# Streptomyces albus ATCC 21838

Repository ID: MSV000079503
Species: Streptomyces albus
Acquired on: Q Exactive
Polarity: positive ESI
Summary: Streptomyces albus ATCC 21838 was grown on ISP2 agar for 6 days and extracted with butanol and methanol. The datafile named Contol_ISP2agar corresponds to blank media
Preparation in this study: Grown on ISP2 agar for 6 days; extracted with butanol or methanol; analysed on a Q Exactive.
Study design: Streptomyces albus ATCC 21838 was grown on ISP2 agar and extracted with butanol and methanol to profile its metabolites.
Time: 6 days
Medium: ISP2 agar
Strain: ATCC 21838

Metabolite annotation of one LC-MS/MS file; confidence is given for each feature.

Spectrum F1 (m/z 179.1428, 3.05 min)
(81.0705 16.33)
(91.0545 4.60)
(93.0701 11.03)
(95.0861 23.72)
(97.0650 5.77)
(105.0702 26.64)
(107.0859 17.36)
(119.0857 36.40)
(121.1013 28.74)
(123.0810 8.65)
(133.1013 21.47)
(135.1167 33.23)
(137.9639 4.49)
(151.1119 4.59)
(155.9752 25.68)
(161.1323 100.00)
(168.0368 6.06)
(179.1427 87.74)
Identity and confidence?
The ion is C12H19O+. (p = 1.00).
Assigned peaks: 81.0705 = C6H9+ (loss of C6H10O); 91.0545 = C7H7+ (loss of C5H12O); 93.0701 = C7H9+ (loss of C5H10O); 95.0861 = C7H11+ (loss of C5H8O); 97.0650 = C6H9O+ (loss of C6H10); 105.0702 = C8H9+ (loss of C4H10O); 107.0859 = C8H11+ (loss of C4H8O); 119.0857 = C9H11+ (loss of C3H8O); 121.1013 = C9H13+ (loss of C3H6O); 123.0810 = C8H11O+ (loss of C4H8); 133.1013 = C10H13+ (loss of C2H6O); 135.1167 = C10H15+ (loss of C2H4O); 151.1119 = C10H15O+ (loss of C2H4); 161.1323 = C12H17+ (loss of H2O); 179.1427 = C12H19O+ precursor

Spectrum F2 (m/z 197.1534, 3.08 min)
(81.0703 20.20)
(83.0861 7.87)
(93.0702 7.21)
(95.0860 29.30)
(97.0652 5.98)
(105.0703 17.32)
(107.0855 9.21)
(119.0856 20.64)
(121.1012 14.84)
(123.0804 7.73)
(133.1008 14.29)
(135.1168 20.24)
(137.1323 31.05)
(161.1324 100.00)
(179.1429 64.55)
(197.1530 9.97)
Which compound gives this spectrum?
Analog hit: 10-Hydroxydecanoic acid | O=C(O)CCCCCCCCCO | [M+H-H2O]+ | delta +26.0157 | +C2H2. That gives C12H21O2+. Probably C2H2 more (two carbons and a double bond); the site is not known. The formula is firmer than the structure.
Assigned peaks: 81.0703 = C6H9+; 83.0861 = C6H11+; 93.0702 = C7H9+; 95.0860 = C7H11+; 97.0652 = C6H9O+; 105.0703 = C8H9+ (loss of C4H12O2); 107.0855 = C8H11+ (loss of C4H10O2); 119.0856 = C9H11+ (loss of C3H10O2); 121.1012 = C9H13+ (loss of C3H8O2); 123.0804 = C8H11O+ (loss of C4H10O); 133.1008 = C10H13+ (loss of C2H8O2); 135.1168 = C10H15+ (loss of C2H6O2); 137.1323 = C10H17+ (loss of C2H4O2); 161.1324 = C12H17+ (loss of 2 H2O); 179.1429 = C12H19O+ (loss of H2O); 197.1530 = C12H21O2+ precursor

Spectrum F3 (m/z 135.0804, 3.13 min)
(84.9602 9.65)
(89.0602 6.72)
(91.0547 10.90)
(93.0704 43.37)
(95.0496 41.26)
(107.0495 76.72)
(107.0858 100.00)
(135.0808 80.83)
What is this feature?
The ion is C9H11O+. Likely class: Phenol ethers. (p = 1.00).
Assigned peaks: 91.0547 = C7H7+ (loss of C2H4O); 93.0704 = C7H9+ (loss of C2H2O); 95.0496 = C6H7O+ (loss of C3H4); 107.0495 = C7H7O+ (loss of C2H4); 107.0858 = C8H11+ (loss of CO); 135.0808 = C9H11O+ precursor

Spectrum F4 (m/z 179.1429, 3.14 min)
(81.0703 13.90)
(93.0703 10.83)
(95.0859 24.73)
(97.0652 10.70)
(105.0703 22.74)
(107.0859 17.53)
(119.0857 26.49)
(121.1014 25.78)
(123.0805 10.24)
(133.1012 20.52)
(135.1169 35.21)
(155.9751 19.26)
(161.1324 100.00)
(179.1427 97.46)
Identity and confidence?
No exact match. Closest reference: 10-Hydroxydecanoic acid, O=C(O)CCCCCCCCCO ([M+H-2H2O]+ 153.1274), shifted by +26.0157 (+C2H2). Ion formula C12H19O+. Likely change: C2H2 more (two carbons and a double bond). The scaffold is a hypothesis. Co-elutes with F2, which gives this ion as a fragment: possibly formed in the source.
Assigned peaks: 81.0703 = C6H9+ (loss of C6H10O); 93.0703 = C7H9+ (loss of C5H10O); 95.0859 = C7H11+ (loss of C5H8O); 97.0652 = C6H9O+ (loss of C6H10); 105.0703 = C8H9+ (loss of C4H10O); 107.0859 = C8H11+ (loss of C4H8O); 119.0857 = C9H11+ (loss of C3H8O); 121.1014 = C9H13+ (loss of C3H6O); 123.0805 = C8H11O+ (loss of C4H8); 133.1012 = C10H13+ (loss of C2H6O); 135.1169 = C10H15+ (loss of C2H4O); 161.1324 = C12H17+ (loss of H2O); 179.1427 = C12H19O+ precursor

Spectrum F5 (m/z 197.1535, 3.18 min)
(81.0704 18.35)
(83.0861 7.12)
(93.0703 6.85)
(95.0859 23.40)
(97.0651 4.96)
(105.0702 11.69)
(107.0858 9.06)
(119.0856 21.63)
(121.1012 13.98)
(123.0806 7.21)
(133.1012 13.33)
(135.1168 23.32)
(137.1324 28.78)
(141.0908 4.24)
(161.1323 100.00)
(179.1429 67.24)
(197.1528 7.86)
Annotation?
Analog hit: 10-Hydroxydecanoic acid | O=C(O)CCCCCCCCCO | [M+H-H2O]+ | delta +26.0157 | +C2H2. Ion formula C12H21O2+. Reads as C2H2 more (two carbons and a double bond). The link is tentative.
Assigned peaks: 81.0704 = C6H9+; 83.0861 = C6H11+; 93.0703 = C7H9+; 95.0859 = C7H11+; 97.0651 = C6H9O+; 105.0702 = C8H9+ (loss of C4H12O2); 107.0858 = C8H11+ (loss of C4H10O2); 119.0856 = C9H11+ (loss of C3H10O2); 121.1012 = C9H13+ (loss of C3H8O2); 123.0806 = C8H11O+ (loss of C4H10O); 133.1012 = C10H13+ (loss of C2H8O2); 135.1168 = C10H15+ (loss of C2H6O2); 137.1324 = C10H17+ (loss of C2H4O2); 141.0908 = C8H13O2+ (loss of C4H8); 161.1323 = C12H17+ (loss of 2 H2O); 179.1429 = C12H19O+ (loss of H2O); 197.1528 = C12H21O2+ precursor

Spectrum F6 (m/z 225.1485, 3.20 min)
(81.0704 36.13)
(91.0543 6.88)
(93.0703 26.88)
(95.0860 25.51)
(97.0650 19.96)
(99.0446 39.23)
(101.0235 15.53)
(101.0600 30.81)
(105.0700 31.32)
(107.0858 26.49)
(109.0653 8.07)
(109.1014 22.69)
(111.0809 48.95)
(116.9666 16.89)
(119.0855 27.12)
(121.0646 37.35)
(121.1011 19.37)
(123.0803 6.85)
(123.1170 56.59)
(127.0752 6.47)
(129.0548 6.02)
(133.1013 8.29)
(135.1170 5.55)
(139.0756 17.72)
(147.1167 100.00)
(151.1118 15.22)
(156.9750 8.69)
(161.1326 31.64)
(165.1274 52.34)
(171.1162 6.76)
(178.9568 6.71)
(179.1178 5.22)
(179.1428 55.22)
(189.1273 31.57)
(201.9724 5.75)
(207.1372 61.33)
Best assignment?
The ion is C13H21O3+. (p = 1.00).
Assigned peaks: 81.0704 = C6H9+; 91.0543 = C7H7+; 93.0703 = C7H9+; 95.0860 = C7H11+; 97.0650 = C6H9O+; 99.0446 = C5H7O2+; 101.0235 = C4H5O3+; 101.0600 = C5H9O2+; 105.0700 = C8H9+; 107.0858 = C8H11+; 109.0653 = C7H9O+; 109.1014 = C8H13+; 111.0809 = C7H11O+; 119.0855 = C9H11+; 121.0646 = C8H9O+; 121.1011 = C9H13+; 123.0803 = C8H11O+; 123.1170 = C9H15+; 127.0752 = C7H11O2+ (loss of C6H10O); 129.0548 = C6H9O3+ (loss of C7H12); 133.1013 = C10H13+ (loss of C3H8O3); 135.1170 = C10H15+ (loss of C3H6O3); 139.0756 = C8H11O2+ (loss of C5H10O); 147.1167 = C11H15+ (loss of C2H6O3); 151.1118 = C10H15O+ (loss of C3H6O2); 161.1326 = C12H17+ (loss of CH2O2 + H2O); 165.1274 = C11H17O+ (loss of C2H4O2); 179.1428 = C12H19O+ (loss of CH2O2); 189.1273 = C13H17O+ (loss of 2 H2O)

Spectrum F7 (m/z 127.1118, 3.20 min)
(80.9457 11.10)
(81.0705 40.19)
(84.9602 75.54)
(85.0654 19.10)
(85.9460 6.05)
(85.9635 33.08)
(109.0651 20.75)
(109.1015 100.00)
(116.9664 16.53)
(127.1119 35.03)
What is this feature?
The ion is C8H15O+. (p = 0.99).
Assigned peaks: 81.0705 = C6H9+ (loss of C2H6O); 85.0654 = C5H9O+ (loss of C3H6); 109.1015 = C8H13+ (loss of H2O); 127.1119 = C8H15O+ precursor

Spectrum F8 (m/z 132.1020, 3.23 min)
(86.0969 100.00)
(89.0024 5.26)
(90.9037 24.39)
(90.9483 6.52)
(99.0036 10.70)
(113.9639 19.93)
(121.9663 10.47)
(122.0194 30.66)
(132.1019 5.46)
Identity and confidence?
Likely formula C6H13NO2 ([M+H]+, ion C6H14NO2+). Likely class: Carboxylic acids and derivatives. (p = 0.97).
Assigned peaks: 86.0969 = C5H12N+ (loss of CH2O2); 132.1019 = C6H14NO2+ precursor
Ranked candidates for C6H13NO2 [M+H]+: Leucine, CC(C)CC(N)C(=O)O 14%; Isoleucine, CCC(C)C(N)C(=O)O 10%; other 76%

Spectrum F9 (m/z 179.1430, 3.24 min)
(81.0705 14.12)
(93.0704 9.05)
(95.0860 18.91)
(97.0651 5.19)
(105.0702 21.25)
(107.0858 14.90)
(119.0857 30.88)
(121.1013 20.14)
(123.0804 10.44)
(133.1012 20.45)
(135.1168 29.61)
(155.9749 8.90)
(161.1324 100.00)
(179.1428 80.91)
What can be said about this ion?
Level 3: related to the [M+H-2H2O]+ ion of 10-Hydroxydecanoic acid, O=C(O)CCCCCCCCCO, with +C2H2 (+26.0157 Da). Ion formula C12H19O+. Most simply C2H2 more (two carbons and a double bond), position undetermined. Co-elutes with F6, which gives this ion as a fragment: possibly formed in the source.
Assigned peaks: 81.0705 = C6H9+ (loss of C6H10O); 93.0704 = C7H9+ (loss of C5H10O); 95.0860 = C7H11+ (loss of C5H8O); 97.0651 = C6H9O+ (loss of C6H10); 105.0702 = C8H9+ (loss of C4H10O); 107.0858 = C8H11+ (loss of C4H8O); 119.0857 = C9H11+ (loss of C3H8O); 121.1013 = C9H13+ (loss of C3H6O); 123.0804 = C8H11O+ (loss of C4H8); 133.1012 = C10H13+ (loss of C2H6O); 135.1168 = C10H15+ (loss of C2H4O); 161.1324 = C12H17+ (loss of H2O); 179.1428 = C12H19O+ precursor

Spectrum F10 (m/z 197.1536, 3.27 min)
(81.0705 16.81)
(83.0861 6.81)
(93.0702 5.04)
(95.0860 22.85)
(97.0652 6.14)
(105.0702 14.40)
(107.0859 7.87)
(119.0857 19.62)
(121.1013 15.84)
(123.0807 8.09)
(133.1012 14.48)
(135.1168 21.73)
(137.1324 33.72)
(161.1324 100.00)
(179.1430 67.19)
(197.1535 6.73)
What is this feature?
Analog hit: 10-Hydroxydecanoic acid | O=C(O)CCCCCCCCCO | [M+H-H2O]+ | delta +26.0157 | +C2H2. Ion formula C12H21O2+. Most simply C2H2 more (two carbons and a double bond), position undetermined. The link is tentative.
Assigned peaks: 81.0705 = C6H9+; 83.0861 = C6H11+; 93.0702 = C7H9+; 95.0860 = C7H11+; 97.0652 = C6H9O+; 105.0702 = C8H9+ (loss of C4H12O2); 107.0859 = C8H11+ (loss of C4H10O2); 119.0857 = C9H11+ (loss of C3H10O2); 121.1013 = C9H13+ (loss of C3H8O2); 123.0807 = C8H11O+ (loss of C4H10O); 133.1012 = C10H13+ (loss of C2H8O2); 135.1168 = C10H15+ (loss of C2H6O2); 137.1324 = C10H17+ (loss of C2H4O2); 161.1324 = C12H17+ (loss of 2 H2O); 179.1430 = C12H19O+ (loss of H2O); 197.1535 = C12H21O2+ precursor

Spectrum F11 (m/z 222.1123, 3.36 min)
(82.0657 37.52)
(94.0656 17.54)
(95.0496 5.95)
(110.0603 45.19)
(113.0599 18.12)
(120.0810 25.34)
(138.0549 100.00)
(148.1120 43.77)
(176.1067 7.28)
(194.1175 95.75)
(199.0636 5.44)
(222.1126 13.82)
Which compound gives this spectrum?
Likely formula C12H15NO3 ([M+H]+, ion C12H16NO3+). (p = 0.80).
Assigned peaks: 82.0657 = C5H8N+; 94.0656 = C6H8N+; 95.0496 = C6H7O+; 110.0603 = C6H8NO+; 113.0599 = C6H9O2+; 120.0810 = C8H10N+; 138.0549 = C7H8NO2+ (loss of C5H8O); 148.1120 = C10H14N+ (loss of C2H2O3); 176.1067 = C11H14NO+ (loss of CH2O2); 194.1175 = C11H16NO2+ (loss of CO); 222.1126 = C12H16NO3+ precursor
Ranked candidates for C12H15NO3 [M+H]+: CCC(C)C1C(=O)OCc2ccc(C=O)n21 42%; Cc1ccc(C=O)n1C1C(=O)OC(C)C1C (in silico) 3%; other 55%

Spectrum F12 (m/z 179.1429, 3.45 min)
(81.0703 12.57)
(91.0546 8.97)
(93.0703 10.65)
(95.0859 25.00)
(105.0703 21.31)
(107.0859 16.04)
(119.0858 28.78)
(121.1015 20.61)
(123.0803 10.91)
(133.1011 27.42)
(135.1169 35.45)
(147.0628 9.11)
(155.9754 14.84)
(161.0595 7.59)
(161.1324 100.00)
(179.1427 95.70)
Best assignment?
The ion is C12H19O+. (p = 1.00).
Assigned peaks: 81.0703 = C6H9+ (loss of C6H10O); 91.0546 = C7H7+ (loss of C5H12O); 93.0703 = C7H9+ (loss of C5H10O); 95.0859 = C7H11+ (loss of C5H8O); 105.0703 = C8H9+ (loss of C4H10O); 107.0859 = C8H11+ (loss of C4H8O); 119.0858 = C9H11+ (loss of C3H8O); 121.1015 = C9H13+ (loss of C3H6O); 123.0803 = C8H11O+ (loss of C4H8); 133.1011 = C10H13+ (loss of C2H6O); 135.1169 = C10H15+ (loss of C2H4O); 161.1324 = C12H17+ (loss of H2O); 179.1427 = C12H19O+ precursor

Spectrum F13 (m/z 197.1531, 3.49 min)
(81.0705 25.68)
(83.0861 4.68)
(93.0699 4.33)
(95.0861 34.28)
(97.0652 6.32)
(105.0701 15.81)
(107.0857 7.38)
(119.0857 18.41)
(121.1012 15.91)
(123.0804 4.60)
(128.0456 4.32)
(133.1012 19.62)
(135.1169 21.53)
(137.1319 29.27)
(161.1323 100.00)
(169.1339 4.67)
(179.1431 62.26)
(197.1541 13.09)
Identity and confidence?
The ion is C12H21O2+. (p = 1.00).
Assigned peaks: 81.0705 = C6H9+; 83.0861 = C6H11+; 93.0699 = C7H9+; 95.0861 = C7H11+; 97.0652 = C6H9O+; 105.0701 = C8H9+ (loss of C4H12O2); 107.0857 = C8H11+ (loss of C4H10O2); 119.0857 = C9H11+ (loss of C3H10O2); 121.1012 = C9H13+ (loss of C3H8O2); 123.0804 = C8H11O+ (loss of C4H10O); 133.1012 = C10H13+ (loss of C2H8O2); 135.1169 = C10H15+ (loss of C2H6O2); 137.1319 = C10H17+ (loss of C2H4O2); 161.1323 = C12H17+ (loss of 2 H2O); 179.1431 = C12H19O+ (loss of H2O); 197.1541 = C12H21O2+ precursor

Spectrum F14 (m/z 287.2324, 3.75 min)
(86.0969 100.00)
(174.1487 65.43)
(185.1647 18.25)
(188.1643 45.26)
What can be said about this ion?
Likely formula C15H30N2O3 ([M+H]+, ion C15H31N2O3+). Likely class: Carboxylic acids and derivatives. (p = 0.99).
Assigned peaks: 86.0969 = C5H12N+; 174.1487 = C9H20NO2+; 185.1647 = C10H21N2O+; 188.1643 = C10H22NO2+ (loss of C5H9NO)

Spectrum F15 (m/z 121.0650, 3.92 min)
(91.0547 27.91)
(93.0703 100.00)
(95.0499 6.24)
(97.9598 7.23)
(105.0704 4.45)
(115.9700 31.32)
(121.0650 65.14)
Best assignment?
The ion is C8H9O+. (p = 1.00).
Assigned peaks: 91.0547 = C7H7+ (loss of CH2O); 93.0703 = C7H9+ (loss of CO); 95.0499 = C6H7O+ (loss of C2H2); 121.0650 = C8H9O+ precursor

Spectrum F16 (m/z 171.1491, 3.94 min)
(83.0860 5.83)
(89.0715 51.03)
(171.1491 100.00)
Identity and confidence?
Likely formula C9H18N2O ([M+H]+, ion C9H19N2O+). (p = 0.95).
Assigned peaks: 83.0860 = C6H11+ (loss of C3H8N2O); 89.0715 = C3H9N2O+ (loss of C6H10); 171.1491 = C9H19N2O+ precursor
Ranked candidates for C9H18N2O [M+H]+: 3-Cyclohexyl-1,1-dimethylurea, CN(C)C(=O)NC1CCCCC1 10%; other 90%

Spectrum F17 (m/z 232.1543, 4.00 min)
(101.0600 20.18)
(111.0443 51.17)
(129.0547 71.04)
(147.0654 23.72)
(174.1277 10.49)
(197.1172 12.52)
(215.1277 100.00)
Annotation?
The ion is C11H22NO4+. (p = 1.00).
Assigned peaks: 101.0600 = C5H9O2+; 111.0443 = C6H7O2+; 129.0547 = C6H9O3+; 147.0654 = C6H11O4+ (loss of C5H11N); 197.1172 = C11H17O3+ (loss of H2O + NH3); 215.1277 = C11H19O4+ (loss of NH3)

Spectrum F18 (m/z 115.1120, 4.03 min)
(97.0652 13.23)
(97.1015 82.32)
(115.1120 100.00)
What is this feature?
The ion is C7H15O+. (p = 0.99).
Assigned peaks: 97.1015 = C7H13+ (loss of H2O); 115.1120 = C7H15O+ precursor
Ranked candidates for C7H14O [M+H]+: 2-methylcyclohexan-1-ol, CC1CCCCC1O 11%; 2-ethyl-2-methylcyclobutan-1-ol, CCC1(C)CCC1O 9%; other 80%
